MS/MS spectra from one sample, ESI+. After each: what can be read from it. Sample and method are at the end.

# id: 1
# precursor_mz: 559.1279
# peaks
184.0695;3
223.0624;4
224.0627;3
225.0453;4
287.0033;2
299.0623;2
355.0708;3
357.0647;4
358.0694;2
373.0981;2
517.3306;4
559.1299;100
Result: Not annotated. Elutes at 8.9 min.

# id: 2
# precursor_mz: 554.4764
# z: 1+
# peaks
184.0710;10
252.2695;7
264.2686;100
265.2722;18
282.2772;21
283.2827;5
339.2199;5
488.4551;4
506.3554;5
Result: Composition C33H64NO5+; not identified further. Elutes at 9.1 min.
Fragment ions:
  252.2695: C17H34N+
  264.2686: C18H34N+
  282.2772: C18H36NO+

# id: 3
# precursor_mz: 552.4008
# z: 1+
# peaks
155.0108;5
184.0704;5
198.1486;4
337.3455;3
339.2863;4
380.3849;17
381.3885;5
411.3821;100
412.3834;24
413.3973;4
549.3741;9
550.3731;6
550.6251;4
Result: Composition C28H59NO7P+; not identified further. Elutes at 9.2 min.
Fragment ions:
  155.0108: C3H8O5P+
  411.3821: C26H51O3+

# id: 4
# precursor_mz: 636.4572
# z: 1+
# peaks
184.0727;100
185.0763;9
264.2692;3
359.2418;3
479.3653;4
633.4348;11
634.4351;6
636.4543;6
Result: Lipid: PC 25:0 (C33H66NO8P, [M+H]+). Sum composition; the individual chains are not resolved. Elutes at 9.4 min.

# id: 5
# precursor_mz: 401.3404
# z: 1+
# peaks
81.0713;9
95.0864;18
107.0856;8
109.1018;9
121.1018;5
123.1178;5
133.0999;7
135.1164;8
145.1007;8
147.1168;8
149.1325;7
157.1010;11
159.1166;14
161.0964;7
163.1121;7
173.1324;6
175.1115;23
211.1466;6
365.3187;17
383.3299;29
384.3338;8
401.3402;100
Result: Ion C27H45O2+, likely [M+H]+ of C27H44O2; structure open. Likely class: Steroids and steroid derivatives. Elutes at 9.4 min.
Fragment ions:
  95.0864: C7H11+
  107.0856: C8H11+
  109.1018: C8H13+
  121.1018: C9H13+
  123.1178: C9H15+
  133.0999: C10H13+
  135.1164: C10H15+
  145.1007: C11H13+
  147.1168: C11H15+
  149.1325: C11H17+
  157.1010: C12H13+
  159.1166: C12H15+
  161.0964: C11H13O+
  163.1121: C11H15O+
  173.1324: C13H17+
  175.1115: C12H15O+
  211.1466: C16H19+
  365.3187: C27H41+ loss of 2 H2O
  383.3299: C27H43O+ loss of H2O
  401.3402: C27H45O2+ precursor
Chance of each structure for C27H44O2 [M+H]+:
  CC(C)CCCC(C)C1CCC2C3CC(O)C4=CC(=O)CCC4(C)C3CCC12C: 0.15
  CC(C)CCCC(C)C1CCC2C3CCC45OC4C(=O)CCC5(C)C3CCC12C: 0.08
  CC(C)CCCC(C)C1CCC2C3C(O)CC4=CCC(=O)CC4(C)C3CCC12C: 0.07
  none of these: 0.70

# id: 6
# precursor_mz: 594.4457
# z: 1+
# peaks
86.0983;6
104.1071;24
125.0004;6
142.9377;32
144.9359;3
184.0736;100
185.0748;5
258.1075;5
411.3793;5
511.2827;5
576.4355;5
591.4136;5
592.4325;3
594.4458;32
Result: Level 3: LPC 23:0 | C31H64NO7P | [M+H]+. Elutes at 9.5 min.
Fragment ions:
  104.1071: C5H14NO+
  125.0004: C2H6O4P+
  576.4355: C31H63NO6P+ loss of H2O
  594.4458: C31H65NO7P+ precursor

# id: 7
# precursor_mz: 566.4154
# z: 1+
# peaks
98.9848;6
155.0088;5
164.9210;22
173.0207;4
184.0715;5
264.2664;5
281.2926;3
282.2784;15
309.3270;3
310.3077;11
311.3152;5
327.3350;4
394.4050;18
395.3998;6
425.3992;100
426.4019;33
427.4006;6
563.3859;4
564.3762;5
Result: LPE 24:0, C29H60NO7P, [M+H]+; lysophosphatidylethanolamine by its class-specific fragments. Elutes at 9.6 min.
Fragment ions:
  98.9848: H4O4P+
  173.0207: C3H10O6P+
  282.2784: C18H36NO+
  394.4050: C26H52NO+
  425.3992: C27H53O3+

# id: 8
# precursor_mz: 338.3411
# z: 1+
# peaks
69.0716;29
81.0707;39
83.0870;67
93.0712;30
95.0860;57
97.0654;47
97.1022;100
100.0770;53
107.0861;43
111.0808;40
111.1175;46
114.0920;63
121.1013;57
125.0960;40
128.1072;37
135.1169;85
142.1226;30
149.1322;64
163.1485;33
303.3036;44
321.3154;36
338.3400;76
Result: Lipid FA 22:1 amide (C22H43NO, [M+H]+), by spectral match. Belongs to fatty acid amide. Elutes at 9.7 min.
Fragment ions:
  81.0707: C6H9+
  95.0860: C7H11+
  97.0654: C6H9O+
  97.1022: C7H13+
  100.0770: C5H10NO+
  107.0861: C8H11+
  111.0808: C7H11O+
  111.1175: C8H15+
  114.0920: C6H12NO+
  121.1013: C9H13+
  125.0960: C8H13O+
  128.1072: C7H14NO+
  135.1169: C10H15+
  142.1226: C8H16NO+
  149.1322: C11H17+
  163.1485: C12H19+
  303.3036: C22H39+ loss of H2O + NH3
  321.3154: C22H41O+ loss of NH3
  338.3400: C22H44NO+ precursor

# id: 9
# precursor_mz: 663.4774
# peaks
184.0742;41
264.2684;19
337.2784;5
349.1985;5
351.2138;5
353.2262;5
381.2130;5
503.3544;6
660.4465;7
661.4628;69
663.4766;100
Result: No confident match or formula. Elutes at 9.8 min.

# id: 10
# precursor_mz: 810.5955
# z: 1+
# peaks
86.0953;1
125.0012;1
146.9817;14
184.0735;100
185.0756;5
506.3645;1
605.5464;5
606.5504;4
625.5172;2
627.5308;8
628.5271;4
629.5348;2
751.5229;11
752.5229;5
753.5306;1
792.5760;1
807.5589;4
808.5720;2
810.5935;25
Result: Composition C44H86NNaO8P+; not identified further. Likely class: Glycerophospholipids. Elutes at 9.8 min.
Fragment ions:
  146.9817: C2H5NaO4P+
  628.5271: C38H71NNaO4+
  751.5229: C41H77NaO8P+ loss of C3H9N
  752.5229: C40H76NNaO8P+ loss of C4H10
  810.5935: C44H86NNaO8P+ precursor

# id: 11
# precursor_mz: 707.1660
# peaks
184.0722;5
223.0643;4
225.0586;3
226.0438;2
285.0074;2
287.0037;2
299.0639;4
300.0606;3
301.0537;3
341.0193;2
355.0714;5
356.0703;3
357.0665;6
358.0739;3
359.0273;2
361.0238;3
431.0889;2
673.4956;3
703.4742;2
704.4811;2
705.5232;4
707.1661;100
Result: No confident match or formula. Elutes at 10.0 min.

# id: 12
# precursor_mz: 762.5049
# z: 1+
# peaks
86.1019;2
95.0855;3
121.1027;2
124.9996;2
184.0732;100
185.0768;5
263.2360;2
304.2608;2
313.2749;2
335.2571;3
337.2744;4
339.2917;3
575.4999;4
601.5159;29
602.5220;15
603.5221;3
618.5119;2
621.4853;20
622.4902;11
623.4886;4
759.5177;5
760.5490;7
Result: Composition C43H73NO8P+; not identified further. Likely class: Glycerophospholipids. Elutes at 10.0 min.
Fragment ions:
  575.4999: C37H67O4+
  601.5159: C39H69O4+

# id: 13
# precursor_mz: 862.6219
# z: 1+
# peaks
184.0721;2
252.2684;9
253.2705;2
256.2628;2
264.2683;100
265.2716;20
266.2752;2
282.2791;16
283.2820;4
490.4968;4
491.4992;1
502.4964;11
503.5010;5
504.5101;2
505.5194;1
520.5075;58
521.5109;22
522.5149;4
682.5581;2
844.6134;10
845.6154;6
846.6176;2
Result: [M+H]+ of Hex2Cer 18:1;O2/16:0, C46H87NO13; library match, given at the level the spectrum supports. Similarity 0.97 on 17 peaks. Elutes at 10.1 min.
Fragment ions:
  252.2684: C17H34N+
  256.2628: C16H34NO+
  264.2683: C18H34N+
  282.2791: C18H36NO+
  490.4968: C33H64NO+
  502.4964: C34H64NO+
  520.5075: C34H66NO2+
  682.5581: C40H76NO7+
  844.6134: C46H86NO12+ loss of H2O

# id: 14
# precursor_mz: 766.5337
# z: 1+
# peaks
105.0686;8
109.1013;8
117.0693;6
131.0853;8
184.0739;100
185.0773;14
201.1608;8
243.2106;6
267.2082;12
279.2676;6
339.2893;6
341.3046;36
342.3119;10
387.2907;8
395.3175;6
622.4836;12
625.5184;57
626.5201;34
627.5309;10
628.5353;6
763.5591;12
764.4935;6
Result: Composition C43H77NO8P+; not identified further. Elutes at 10.2 min.
Fragment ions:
  109.1013: C8H13+
  117.0693: C9H9+
  131.0853: C10H11+
  243.2106: C18H27+
  267.2082: C13H32O3P+
  279.2676: C19H35O+
  339.2893: C21H39O3+
  341.3046: C21H41O3+
  387.2907: C25H39O3+
  395.3175: C24H43O4+
  625.5184: C41H69O4+

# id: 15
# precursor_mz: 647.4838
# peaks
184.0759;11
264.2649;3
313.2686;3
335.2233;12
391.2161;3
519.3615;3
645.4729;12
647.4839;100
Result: Unknown. Elutes at 10.2 min.

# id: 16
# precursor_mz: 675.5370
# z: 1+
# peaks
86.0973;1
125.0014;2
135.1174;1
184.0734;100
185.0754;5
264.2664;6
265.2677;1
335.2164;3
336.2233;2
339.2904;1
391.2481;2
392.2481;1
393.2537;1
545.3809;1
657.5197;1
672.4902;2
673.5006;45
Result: Fragments are those of a sphingomyelin. Mass fits SM 32:1;O2, C37H75N2O6P, as [M+H]+. Elutes at 10.3 min.

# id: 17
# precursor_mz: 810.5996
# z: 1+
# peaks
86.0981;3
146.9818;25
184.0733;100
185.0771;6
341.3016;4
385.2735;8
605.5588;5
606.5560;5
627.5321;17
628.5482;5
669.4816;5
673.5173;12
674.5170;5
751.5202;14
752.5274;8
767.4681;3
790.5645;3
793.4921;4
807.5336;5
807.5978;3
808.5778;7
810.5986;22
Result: Composition C44H86NNaO8P+; not identified further. Elutes at 10.4 min.
Fragment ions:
  146.9818: C2H5NaO4P+
  751.5202: C41H77NaO8P+ loss of C3H9N
  810.5986: C44H86NNaO8P+ precursor

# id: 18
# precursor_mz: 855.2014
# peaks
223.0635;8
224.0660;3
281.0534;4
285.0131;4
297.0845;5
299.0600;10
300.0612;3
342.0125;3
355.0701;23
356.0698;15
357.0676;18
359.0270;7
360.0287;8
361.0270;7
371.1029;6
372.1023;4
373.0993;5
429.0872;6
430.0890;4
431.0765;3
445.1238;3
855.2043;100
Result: No annotation. Elutes at 10.9 min.

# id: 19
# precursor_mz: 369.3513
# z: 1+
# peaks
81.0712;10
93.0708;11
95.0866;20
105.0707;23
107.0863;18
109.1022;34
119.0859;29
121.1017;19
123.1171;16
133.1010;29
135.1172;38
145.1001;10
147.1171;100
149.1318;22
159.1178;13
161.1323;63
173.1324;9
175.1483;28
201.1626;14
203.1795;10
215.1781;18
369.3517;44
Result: Composition C27H45+; not identified further. Likely class: Steroids and steroid derivatives. Elutes at 11.0 min.
Fragment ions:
  93.0708: C7H9+
  95.0866: C7H11+
  105.0707: C8H9+
  107.0863: C8H11+
  109.1022: C8H13+
  119.0859: C9H11+
  121.1017: C9H13+
  123.1171: C9H15+
  133.1010: C10H13+
  135.1172: C10H15+
  145.1001: C11H13+
  147.1171: C11H15+
  149.1318: C11H17+
  159.1178: C12H15+
  161.1323: C12H17+
  173.1324: C13H17+
  175.1483: C13H19+
  201.1626: C15H21+
  203.1795: C15H23+
  215.1781: C16H23+
  369.3517: C27H45+ precursor

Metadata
Source given for the study: food metagenome
Mass spectrometer: maXis
Preparation in this study: Global FoodOmics ethanol extraction; C18 reversed-phase UHPLC; Bruker maXis Impact QTOF, positive polarity data-dependent LC-MS/MS.
Material: broiler chicken
Setting: food
Method: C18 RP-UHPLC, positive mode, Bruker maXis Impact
Food type: Chicken_NS_as_to_part_roasted_broiled_or_baked_NS_as_to_skin_eaten
Extract: ethanol
Dataset: GFOP - Food subset - Ion Identity Networking
Keywords: GFOP, Food, FoodOmics, untargeted metabolomics
MassIVE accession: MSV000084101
